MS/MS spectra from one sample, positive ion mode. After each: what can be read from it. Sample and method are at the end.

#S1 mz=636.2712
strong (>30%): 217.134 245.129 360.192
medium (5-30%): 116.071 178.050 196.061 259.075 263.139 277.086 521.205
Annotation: Likely formula C29H41N5O9S ([M+H]+, ion C29H42N5O9S+). Eluted at 227 s.
Candidates for C29H41N5O9S [M+H]+, with the chance of each: CS(=O)CCC(NC(=O)C(N)CCC(=O)O)C(=O)N1CCCC1C(=O)NC(Cc1ccccc1)C(=O)N1CCCC1C(=O)O (in silico) 0.22; not listed 0.78
Peak formulas, by exact mass: 116.071 C5H10NO2+; 178.050 C9H8NO3+; 196.061 C9H10NO4+; 217.134 C13H17N2O+; 245.129 C14H17N2O2+; 263.139 C14H19N2O3+; 521.205 C24H33N4O7S+

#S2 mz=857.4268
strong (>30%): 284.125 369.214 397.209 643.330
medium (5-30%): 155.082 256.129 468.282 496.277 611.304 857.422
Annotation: Likely formula C37H60N8O15 ([M+H]+, ion C37H61N8O15+). Eluted at 228 s.
Peak formulas, by exact mass: 155.082 C7H11N2O2+; 256.129 C11H18N3O4+; 468.282 C22H38N5O6+; 857.422 C37H61N8O15+ (precursor)

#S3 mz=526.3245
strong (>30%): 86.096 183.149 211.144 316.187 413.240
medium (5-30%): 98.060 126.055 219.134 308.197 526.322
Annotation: Likely formula C25H43N5O7 ([M+H]+, ion C25H44N5O7+). Class: Polypeptides. Eluted at 228 s.
Candidates for C25H43N5O7 [M+H]+, with the chance of each: CC(C)CC(N)C(=O)N1CCCC1C(=O)N1CCCC1C(=O)NC(C(=O)NC(C(=O)O)C(C)C)C(C)O (in silico) 0.06; CCC(C)C(N)C(=O)N1CCCC1C(=O)N1CCCC1C(=O)NC(C(=O)NC(C(=O)O)C(C)C)C(C)O (in silico) 0.05; not listed 0.89
Peak formulas, by exact mass: 86.096 C5H12N+; 98.060 C5H8NO+; 126.055 C6H8NO2+; 183.149 C10H19N2O+; 211.144 C11H19N2O2+; 219.134 C9H19N2O4+; 308.197 C16H26N3O3+; 316.187 C14H26N3O5+; 413.240 C19H33N4O6+; 526.322 C25H44N5O7+ (precursor)

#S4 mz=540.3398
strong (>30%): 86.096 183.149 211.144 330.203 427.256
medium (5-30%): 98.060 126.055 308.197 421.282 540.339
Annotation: Likely formula C26H45N5O7 ([M+H]+, ion C26H46N5O7+). Class: Polypeptides. Eluted at 228 s.
Candidates for C26H45N5O7 [M+H]+, with the chance of each: CCC(C)C(N)C(=O)N1CCCC1C(=O)N1CCCC1C(=O)NC(CC(C)C)C(=O)NC(C(=O)O)C(C)O 0.46; CCC(C)C(N)C(=O)N1CCCC1C(=O)N1CCCC1C(=O)NC(C(=O)NC(C(=O)O)C(C)O)C(C)CC (in silico) 0.04; CC(C)CC(N)C(=O)N1CCCC1C(=O)N1CCCC1C(=O)NC(CC(C)C)C(=O)NC(C(=O)O)C(C)O (in silico) 0.03; not listed 0.47
Peak formulas, by exact mass: 86.096 C5H12N+; 98.060 C5H8NO+; 126.055 C6H8NO2+; 183.149 C10H19N2O+; 211.144 C11H19N2O2+; 308.197 C16H26N3O3+; 330.203 C15H28N3O5+; 421.282 C22H37N4O4+; 427.256 C20H35N4O6+; 540.339 C26H46N5O7+ (precursor)

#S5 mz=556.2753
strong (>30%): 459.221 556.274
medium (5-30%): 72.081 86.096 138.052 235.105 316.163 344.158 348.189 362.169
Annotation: Likely formula C26H39N5O7 ([M+Na]+, ion C26H39N5NaO7+). Eluted at 233 s.
Candidates for C26H39N5O7 [M+Na]+, with the chance of each: CCC(C)C(NC(=O)C1CCCN1C(=O)C1CCC(=O)N1)C(=O)N1CCCC1C(=O)N1CCCC1C(=O)O (in silico) 0.09; CC(C)CC(NC(=O)C1CCCN1C(=O)C1CCC(=O)N1)C(=O)N1CCCC1C(=O)N1CCCC1C(=O)O (in silico) 0.04; not listed 0.87
Peak formulas, by exact mass: 72.081 C4H10N+; 86.096 C5H12N+; 138.052 C5H9NNaO2+; 235.105 C10H16N2NaO3+; 316.163 C15H23N3NaO3+; 344.158 C16H23N3NaO4+; 348.189 C16H27N3NaO4+; 362.169 C16H25N3NaO5+; 459.221 C21H32N4NaO6+; 556.274 C26H39N5NaO7+ (precursor)

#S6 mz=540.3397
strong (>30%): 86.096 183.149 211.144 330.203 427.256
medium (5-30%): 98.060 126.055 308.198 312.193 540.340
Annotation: Likely formula C26H45N5O7 ([M+H]+, ion C26H46N5O7+). Class: Polypeptides. Eluted at 236 s.
Candidates for C26H45N5O7 [M+H]+, with the chance of each: CCC(C)C(N)C(=O)N1CCCC1C(=O)N1CCCC1C(=O)NC(CC(C)C)C(=O)NC(C(=O)O)C(C)O 0.46; CCC(C)C(N)C(=O)N1CCCC1C(=O)N1CCCC1C(=O)NC(C(=O)NC(C(=O)O)C(C)O)C(C)CC (in silico) 0.04; CC(C)CC(N)C(=O)N1CCCC1C(=O)N1CCCC1C(=O)NC(CC(C)C)C(=O)NC(C(=O)O)C(C)O (in silico) 0.03; not listed 0.47
Peak formulas, by exact mass: 86.096 C5H12N+; 98.060 C5H8NO+; 126.055 C6H8NO2+; 183.149 C10H19N2O+; 211.144 C11H19N2O2+; 308.198 C18H28O4+•; 312.193 C15H26N3O4+; 330.203 C15H28N3O5+; 540.340 C26H46N5O7+ (precursor)

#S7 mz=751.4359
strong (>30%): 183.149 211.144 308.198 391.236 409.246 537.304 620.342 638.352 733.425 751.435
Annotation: Likely formula C35H58N8O10 ([M+H]+, ion C35H59N8O10+). Eluted at 239 s.
Peak formulas, by exact mass: 183.149 C10H19N2O+; 211.144 C11H19N2O2+; 391.236 C21H27N8+; 409.246 C21H29N8O+; 638.352 C29H48N7O9+; 733.425 C35H57N8O9+; 751.435 C35H59N8O10+ (precursor)

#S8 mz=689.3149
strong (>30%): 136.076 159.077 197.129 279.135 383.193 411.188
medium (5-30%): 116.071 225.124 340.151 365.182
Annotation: Likely formula C32H44N6O11 ([M+H]+, ion C32H45N6O11+). Class: Polypeptides. Eluted at 253 s.
Peak formulas, by exact mass: 116.071 C5H10NO2+; 136.076 C8H10NO+; 159.077 C6H11N2O3+; 197.129 C10H17N2O2+; 225.124 C11H17N2O3+; 340.151 C15H22N3O6+; 365.182 C17H25N4O5+; 383.193 C17H27N4O6+; 411.188 C18H27N4O7+

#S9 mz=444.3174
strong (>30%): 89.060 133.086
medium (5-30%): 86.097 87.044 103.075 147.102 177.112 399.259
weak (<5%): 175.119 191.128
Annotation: Likely formula C20H42O9 ([M+NH4]+, ion C20H46NO9+). Eluted at 254 s.
Candidates for C20H42O9 [M+NH4]+, with the chance of each: CC(O)COC(C)COC(C)COC(C)COCCOCCOCCOCCO (in silico) 0.12; CC(CO)OCC(C)OCC(C)OCC(C)OCCOCCOCCOCCO (in silico) 0.09; not listed 0.79
Peak formulas, by exact mass: 87.044 C4H7O2+; 89.060 C4H9O2+; 103.075 C5H11O2+; 147.102 C7H15O3+; 399.259 C18H39O9+

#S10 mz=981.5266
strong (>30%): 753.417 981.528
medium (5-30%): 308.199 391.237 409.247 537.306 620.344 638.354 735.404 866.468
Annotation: Unknown. Eluted at 254 s.

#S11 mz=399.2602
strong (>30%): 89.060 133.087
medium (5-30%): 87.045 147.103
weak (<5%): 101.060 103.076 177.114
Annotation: Likely formula C18H38O9 ([M+H]+, ion C18H39O9+). Class: Organooxygen compounds. Eluted at 254 s.
Peak formulas, by exact mass: 87.045 C4H7O2+; 89.060 C4H9O2+; 101.060 C5H9O2+; 103.076 C5H11O2+

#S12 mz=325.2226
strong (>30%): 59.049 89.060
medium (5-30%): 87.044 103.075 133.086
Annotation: Likely formula C15H32O7 ([M+H]+, ion C15H33O7+). Eluted at 255 s.
Candidates for C15H32O7 [M+H]+, with the chance of each: OCCCOCCCOCCCOCCOCCOCCO (in silico) 0.06; CCOCCOCCOCCOCCOCCOCCOC 0.05; COCCOCCCOCCOCCOCCOCCOC (in silico) 0.03; not listed 0.86
Peak formulas, by exact mass: 59.049 C3H7O+; 87.044 C4H7O2+; 89.060 C4H9O2+; 103.075 C5H11O2+

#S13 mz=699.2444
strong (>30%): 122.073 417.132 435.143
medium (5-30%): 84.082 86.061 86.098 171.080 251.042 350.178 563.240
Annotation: No annotation. Eluted at 257 s.

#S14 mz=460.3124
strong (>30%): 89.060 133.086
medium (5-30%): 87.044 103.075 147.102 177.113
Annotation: Likely formula C20H42O10 ([M+NH4]+, ion C20H46NO10+). Eluted at 262 s.
Candidates for C20H42O10 [M+NH4]+, with the chance of each: CC(O)COC(C)COCCOCCOCCOCCOCCOCCOCCO (in silico) 0.09; CC(CO)OCC(C)OCCOCCOCCOCCOCCOCCOCCO (in silico) 0.06; not listed 0.85
Peak formulas, by exact mass: 87.044 C4H7O2+; 89.060 C4H9O2+; 103.075 C5H11O2+; 147.102 C7H15O3+

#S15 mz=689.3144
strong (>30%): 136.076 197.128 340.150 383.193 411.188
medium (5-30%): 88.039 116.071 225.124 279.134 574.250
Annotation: Likely formula C32H44N6O11 ([M+H]+, ion C32H45N6O11+). Eluted at 264 s.
Peak formulas, by exact mass: 88.039 C3H6NO2+; 116.071 C5H10NO2+; 136.076 C8H10NO+; 197.128 C10H17N2O2+; 225.124 C11H17N2O3+; 279.134 C14H19N2O4+; 340.150 C15H22N3O6+; 383.193 C17H27N4O6+; 574.250 C27H36N5O9+

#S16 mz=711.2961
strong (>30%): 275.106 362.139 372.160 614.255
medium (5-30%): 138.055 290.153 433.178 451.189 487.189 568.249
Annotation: Likely formula C32H44N6O11 ([M+Na]+, ion C32H44N6NaO11+). Class: Polypeptides. This ion alone may not settle the call. Eluted at 265 s.
Peak formulas, by exact mass: 138.055 C7H8NO2+; 275.106 C17H13N3O+•; 290.153 C18H18N4+•; 614.255 C28H39N4NaO10+•

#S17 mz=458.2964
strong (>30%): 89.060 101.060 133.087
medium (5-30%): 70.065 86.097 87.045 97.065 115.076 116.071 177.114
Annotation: Likely formula C20H40O10 ([M+NH4]+, ion C20H44NO10+). Eluted at 267 s.
Peak formulas, by exact mass: 87.045 C4H7O2+; 89.060 C4H9O2+; 97.065 C6H9O+; 101.060 C5H9O2+; 115.076 C6H11O2+

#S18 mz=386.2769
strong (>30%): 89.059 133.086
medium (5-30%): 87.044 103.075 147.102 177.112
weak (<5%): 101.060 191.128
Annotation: Likely formula C17H36O8 ([M+NH4]+, ion C17H40NO8+). Eluted at 268 s.
Peak formulas, by exact mass: 87.044 C4H7O2+; 89.059 C4H9O2+; 103.075 C5H11O2+; 147.102 C7H15O3+; 191.128 C9H19O4+

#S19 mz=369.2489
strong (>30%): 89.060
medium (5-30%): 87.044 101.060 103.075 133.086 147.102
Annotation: Likely formula C17H36O8 ([M+H]+, ion C17H37O8+). Eluted at 272 s.
Peak formulas, by exact mass: 87.044 C4H7O2+; 89.060 C4H9O2+; 101.060 C5H9O2+; 103.075 C5H11O2+; 147.102 C7H15O3+

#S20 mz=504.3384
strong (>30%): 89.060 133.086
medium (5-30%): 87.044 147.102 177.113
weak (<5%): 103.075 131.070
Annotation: Likely formula C22H46O11 ([M+NH4]+, ion C22H50NO11+). Eluted at 272 s.
Candidates for C22H46O11 [M+NH4]+, with the chance of each: CCOCCOCCOCCOCCOCCOCCOCCOCCOCCOCCO 0.61; OCCOCCOCCOCCOCCCCOCCOCCOCCOCCOCCO 0.03; not listed 0.36
Peak formulas, by exact mass: 87.044 C4H7O2+; 89.060 C4H9O2+; 103.075 C5H11O2+; 131.070 C6H11O3+; 147.102 C7H15O3+

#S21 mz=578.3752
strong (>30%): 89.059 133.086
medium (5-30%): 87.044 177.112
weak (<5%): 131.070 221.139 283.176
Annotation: Likely formula C25H52O13 ([M+NH4]+, ion C25H56NO13+). Eluted at 272 s.
Candidates for C25H52O13 [M+NH4]+, with the chance of each: COCCOCCOCCOCCOCCOCCOCCOCCOCCOCCOCCOCCO 0.30; CC(O)COCCOCCOCCOCCOCCOCCOCCOCCOCCOCCOCCO 0.13; OCCCOCCOCCOCCOCCOCCOCCOCCOCCOCCOCCOCCO (in silico) 0.04; not listed 0.53
Peak formulas, by exact mass: 87.044 C4H7O2+; 89.059 C4H9O2+; 131.070 C6H11O3+

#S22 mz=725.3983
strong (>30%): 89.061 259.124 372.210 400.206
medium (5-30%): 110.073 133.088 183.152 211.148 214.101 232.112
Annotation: Unknown. Eluted at 274 s.

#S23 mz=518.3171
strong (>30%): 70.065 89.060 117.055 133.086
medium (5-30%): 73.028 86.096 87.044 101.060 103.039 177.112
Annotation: Composition C22H48NO12+; not identified further. Eluted at 276 s.
Peak formulas, by exact mass: 73.028 C3H5O2+; 87.044 C4H7O2+; 89.060 C4H9O2+; 101.060 C5H9O2+; 103.039 C4H7O3+; 117.055 C5H9O3+

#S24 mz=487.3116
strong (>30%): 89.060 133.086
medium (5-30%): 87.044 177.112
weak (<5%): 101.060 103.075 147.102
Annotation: Composition C22H47O11+; not identified further. Eluted at 276 s.
Peak formulas, by exact mass: 87.044 C4H7O2+; 89.060 C4H9O2+; 147.102 C7H15O3+

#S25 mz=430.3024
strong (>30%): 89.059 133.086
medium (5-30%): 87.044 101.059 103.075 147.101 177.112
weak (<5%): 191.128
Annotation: Likely formula C19H40O9 ([M+NH4]+, ion C19H44NO9+). Eluted at 279 s.
Peak formulas, by exact mass: 87.044 C4H7O2+; 89.059 C4H9O2+; 101.059 C5H9O2+; 103.075 C5H11O2+; 147.101 C7H15O3+; 191.128 C9H19O4+

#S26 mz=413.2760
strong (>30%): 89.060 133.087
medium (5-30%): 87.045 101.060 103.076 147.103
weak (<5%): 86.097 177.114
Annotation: Likely formula C19H40O9 ([M+H]+, ion C19H41O9+). Eluted at 280 s.
Peak formulas, by exact mass: 87.045 C4H7O2+; 89.060 C4H9O2+; 101.060 C5H9O2+; 103.076 C5H11O2+

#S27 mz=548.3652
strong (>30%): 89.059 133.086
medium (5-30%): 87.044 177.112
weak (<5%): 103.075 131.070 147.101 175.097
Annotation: Likely formula C24H50O12 ([M+NH4]+, ion C24H54NO12+). Class: Organooxygen compounds. Eluted at 281 s.
Candidates for C24H50O12 [M+NH4]+, with the chance of each: CCOCCOCCOCCOCCOCCOCCOCCOCCOCCOCCOCCO (in silico) 0.13; not listed 0.87
Peak formulas, by exact mass: 87.044 C4H7O2+; 89.059 C4H9O2+; 147.101 C7H15O3+

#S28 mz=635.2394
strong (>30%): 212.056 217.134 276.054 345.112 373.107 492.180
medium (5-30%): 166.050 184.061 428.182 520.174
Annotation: Likely formula C29H38N4O10S ([M+H]+, ion C29H39N4O10S+). Eluted at 281 s.
Peak formulas, by exact mass: 166.050 C8H8NO3+; 184.061 C8H10NO4+; 212.056 C9H10NO5+; 217.134 C13H17N2O+; 276.054 C10H14NO6S+; 373.107 C15H21N2O7S+; 428.182 C22H26N3O6+; 492.180 C23H30N3O7S+; 520.174 C24H30N3O8S+

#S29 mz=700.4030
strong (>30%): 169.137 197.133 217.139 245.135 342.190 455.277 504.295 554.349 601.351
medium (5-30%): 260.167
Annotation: Not annotated. Eluted at 284 s.

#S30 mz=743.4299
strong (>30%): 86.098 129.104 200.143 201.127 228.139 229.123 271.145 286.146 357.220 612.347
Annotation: Not annotated. Eluted at 284 s.

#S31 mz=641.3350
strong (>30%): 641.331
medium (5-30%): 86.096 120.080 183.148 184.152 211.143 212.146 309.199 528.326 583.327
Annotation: No confident match or formula. Eluted at 285 s.

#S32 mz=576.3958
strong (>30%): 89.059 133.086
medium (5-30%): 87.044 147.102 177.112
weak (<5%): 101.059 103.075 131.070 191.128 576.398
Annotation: Likely formula C26H54O12 ([M+NH4]+, ion C26H58NO12+). Eluted at 286 s.
Candidates for C26H54O12 [M+NH4]+, with the chance of each: COCCOCCOCCOCCOCCOCCOCCOCCOCCOCCOCCOC(C)C 0.21; CCCOCCOCCOCCOCCOCCOCCOCCOCCOCCOCCOCCOC 0.09; CCCOCCOCCOCCOCC(COCCOCCOCCOC)OCCOCCOCCOC 0.04; not listed 0.66
Peak formulas, by exact mass: 87.044 C4H7O2+; 89.059 C4H9O2+; 103.075 C5H11O2+; 147.102 C7H15O3+; 576.398 C26H58NO12+ (precursor)

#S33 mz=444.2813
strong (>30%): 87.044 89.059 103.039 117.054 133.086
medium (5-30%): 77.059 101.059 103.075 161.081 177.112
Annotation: Likely formula C19H38O10 ([M+NH4]+, ion C19H42NO10+). Eluted at 288 s.
Peak formulas, by exact mass: 77.059 C3H9O2+; 87.044 C4H7O2+; 89.059 C4H9O2+; 101.059 C5H9O2+; 103.039 C4H7O3+; 103.075 C5H11O2+; 117.054 C5H9O3+; 161.081 C7H13O4+

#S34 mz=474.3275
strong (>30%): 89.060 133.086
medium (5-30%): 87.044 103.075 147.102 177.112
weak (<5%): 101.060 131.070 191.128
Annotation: Likely formula C21H44O10 ([M+NH4]+, ion C21H48NO10+). Class: Organooxygen compounds. Eluted at 289 s.
Candidates for C21H44O10 [M+NH4]+, with the chance of each: CCOCCOCCOCCOCCOCCOCCOCCOCCOCCOC 0.12; not listed 0.88
Peak formulas, by exact mass: 87.044 C4H7O2+; 89.060 C4H9O2+; 103.075 C5H11O2+; 147.102 C7H15O3+; 191.128 C9H19O4+

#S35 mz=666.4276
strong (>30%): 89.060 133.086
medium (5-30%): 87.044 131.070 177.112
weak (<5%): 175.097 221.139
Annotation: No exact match. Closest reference: HO-PEG13-OH, OCCOCCOCCOCCOCCOCCOCCOCCOCCOCCOCCOCCOCCO ([M+NH4]+ 608.3852), shifted by +58.0419 (+C3H6O). So [M+NH4]+ of C29H60O15. The scaffold is a hypothesis. Eluted at 289 s.
Peak formulas, by exact mass: 87.044 C4H7O2+; 89.060 C4H9O2+; 221.139 C10H21O5+

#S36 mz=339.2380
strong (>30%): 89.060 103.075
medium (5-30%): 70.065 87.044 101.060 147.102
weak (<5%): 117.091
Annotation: Likely formula C16H34O7 ([M+H]+, ion C16H35O7+). Eluted at 290 s.
Peak formulas, by exact mass: 87.044 C4H7O2+; 89.060 C4H9O2+; 101.060 C5H9O2+; 103.075 C5H11O2+; 117.091 C6H13O2+; 147.102 C7H15O3+

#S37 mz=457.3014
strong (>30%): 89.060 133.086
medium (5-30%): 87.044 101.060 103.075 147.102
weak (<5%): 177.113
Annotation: Composition C21H45O10+; not identified further. Eluted at 293 s.
Peak formulas, by exact mass: 87.044 C4H7O2+; 89.060 C4H9O2+; 101.060 C5H9O2+; 103.075 C5H11O2+; 147.102 C7H15O3+

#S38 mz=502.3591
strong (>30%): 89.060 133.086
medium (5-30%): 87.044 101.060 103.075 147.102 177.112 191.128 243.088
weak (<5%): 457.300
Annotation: Likely formula C23H48O10 ([M+NH4]+, ion C23H52NO10+). Eluted at 294 s.
Peak formulas, by exact mass: 87.044 C4H7O2+; 89.060 C4H9O2+; 101.060 C5H9O2+; 103.075 C5H11O2+; 147.102 C7H15O3+; 191.128 C9H19O4+; 457.300 C21H45O10+

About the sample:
Organism: Burkholderia
MS platform: Orbitrap ID-X
Extract: XAD resin
Medium: M9
Method: Orbitrap ID-X LC-MS/MS
Project: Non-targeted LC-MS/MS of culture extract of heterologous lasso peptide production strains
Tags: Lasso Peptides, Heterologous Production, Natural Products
